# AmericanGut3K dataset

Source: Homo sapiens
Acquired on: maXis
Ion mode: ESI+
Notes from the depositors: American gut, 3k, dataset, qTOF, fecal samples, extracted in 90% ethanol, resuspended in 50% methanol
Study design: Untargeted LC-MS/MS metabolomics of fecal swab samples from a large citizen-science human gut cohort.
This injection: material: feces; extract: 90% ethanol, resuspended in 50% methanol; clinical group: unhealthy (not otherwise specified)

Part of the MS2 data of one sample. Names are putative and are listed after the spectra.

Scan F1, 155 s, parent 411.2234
HIGH, above 50% of base peak | 89.0596 [C4H9O2+] / 133.0857
MID, 15-50% | 177.1109
LOW, below 15% | 87.0422 / 103.0396 [C4H7O3+] / 103.0763 / 117.0892 / 121.0849 / 128.0818 / 131.0786 / 147.0659 / 153.0859 / 175.1003 / 191.0934 / 195.1159 / 221.1084 / 221.1391 [C10H21O5+ (C8H14O5 lost)] / 223.1487 [C17H19+ (CH16O10 lost)] / 242.0857 / 246.0352 / 249.0802 / 251.1547 / 252.1441 / 261.1405 / 283.1730 [C12H27O7+ (C6H8O3 lost)] / 292.7310 / 293.1169 / 297.0798 / 313.0725 / 327.2008 [C14H31O8+ (C4H4O2 lost)] / 339.1082 / 339.2442 / 348.1251 / 371.2260 / 379.0936 / 383.0672
Scan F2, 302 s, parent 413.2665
HIGH, above 50% of base peak | 413.2663 [precursor]
MID, 15-50% | 171.1380 [C10H19O2+]
LOW, below 15% | 84.0817 / 89.0586 / 95.0854 / 117.0374 / 124.0795 / 127.1138 / 133.0880 / 166.0916 / 172.1416 / 173.1452 / 186.1124 / 200.1060 / 215.1826 / 251.1424 / 254.2073 / 255.1753 / 273.1636 / 283.1844 / 292.1998 / 309.2564 / 310.2145 / 351.1835 / 358.0625 / 370.1696 / 375.2099 / 395.3036 / 400.2306 / 401.7550 / 409.1565 / 410.7276 / 410.7569 / 411.2019
Scan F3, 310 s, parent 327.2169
HIGH, above 50% of base peak | 149.1324 [C11H17+ (C7H14O5 lost)]
MID, 15-50% | 107.0848 [C8H11+] / 121.1017 [C9H13+] / 133.0995 / 189.1615 / 207.1763 / 325.1669
LOW, below 15% | 77.0068 / 79.0563 / 81.0683 / 83.0476 / 83.0876 / 91.0552 [C7H7+] / 93.0704 [C7H9+] / 94.0729 / 95.0171 / 95.0852 [C7H11+] / 97.0653 [C6H9O+] / 98.9836 / 99.0811 [C6H11O+] / 109.1007 [C8H13+] / 111.0803 [C7H11O+] / 116.9990 / 119.0606 / 119.0850 [C9H11+] / 123.1173 [C9H15+] / 168.1113 / 187.1291 / 205.1589 [C14H21O+ (C4H10O4 lost)] / 215.1837 / 266.1939 / 267.1943 [C16H27O3+ (C2H4O2 lost)] / 269.1762 [C15H25O4+ (C3H6O lost)] / 275.8278 / 285.2602 / 285.2898
Scan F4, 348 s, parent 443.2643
HIGH, above 50% of base peak | 203.1800 [C15H23+]
MID, 15-50% | 133.1022 / 147.1178 / 204.1821 / 263.2031 / 323.2213 [C19H31O4+ (C4H8O4 lost)] / 383.2431 [C21H35O6+ (C2H4O2 lost)]
LOW, below 15% | 79.0556 / 81.0699 [C6H9+] / 83.0861 [C6H11+] / 85.1023 / 93.0687 / 95.0835 / 105.0692 [C8H9+] / 107.0845 [C8H11+] / 109.0994 / 119.0855 [C9H11+] / 121.1007 [C9H13+] / 123.1162 [C9H15+] / 134.1044 / 135.1198 / 148.1199 / 149.1318 [C11H17+] / 161.1320 [C12H17+] / 163.1539 / 193.1219 [C12H17O2+] / 243.2132 / 249.1848 [C16H25O2+ (C7H14O6 lost)] / 261.2255 / 264.2065 / 279.2307 / 281.2128 / 321.2427 [C20H33O3+ (C3H6O5 lost)] / 381.2593 / 384.2404 / 441.2867
Scan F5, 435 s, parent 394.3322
HIGH, above 50% of base peak | 86.0961 [C5H12N+] / 132.1020 [C6H14NO2+]
MID, 15-50% | 394.3297 [precursor]
LOW, below 15% | 85.0990 / 87.0424 / 93.0721 / 95.0858 [C7H11+] / 99.1124 / 119.0839 / 133.0905 / 161.1318 [C12H17+] / 164.1490 / 171.0174 / 175.1448 / 177.1633 / 183.1165 / 195.1253 / 208.9735 / 217.1910 / 227.1956 / 263.2372 [C18H31O+ (C6H13NO2 lost)] / 264.2378 / 321.2212 / 329.2473 / 348.3250 [C23H42NO+ (CH2O2 lost)] / 350.3294 / 374.2839 / 376.3087 / 377.3265

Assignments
F1 (411.2234): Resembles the [M+H]+ spectrum of Nonaethylene glycol (OCCOCCOCCOCCOCCOCCOCCOCCOCCO, m/z 415.2538); the precursor differs by -H4. Formula C18H34O10, [M+H]+. Suggests four fewer hydrogens (two more double bonds or rings). Treat the relationship as a lead only.
F2 (413.2665): Ion formula C24H38NaO4+; adduct and structure open. Class: Steroids and steroid derivatives. Another ion of the same compound would help confirm this. (p = 0.96)
F3 (327.2169): C18H31O5+; most likely C18H30O5 as [M+H]+. No structure assigned.
F4 (443.2643): C23H39O8+; most likely C23H38O8 as [M+H]+. No structure assigned.
F5 (394.3322): Tentative: FA 18:2 amide of leucine (C24H43NO3, [M+H]+). Double-bond position and branching are not determined. Compound class: N-acyl amide.
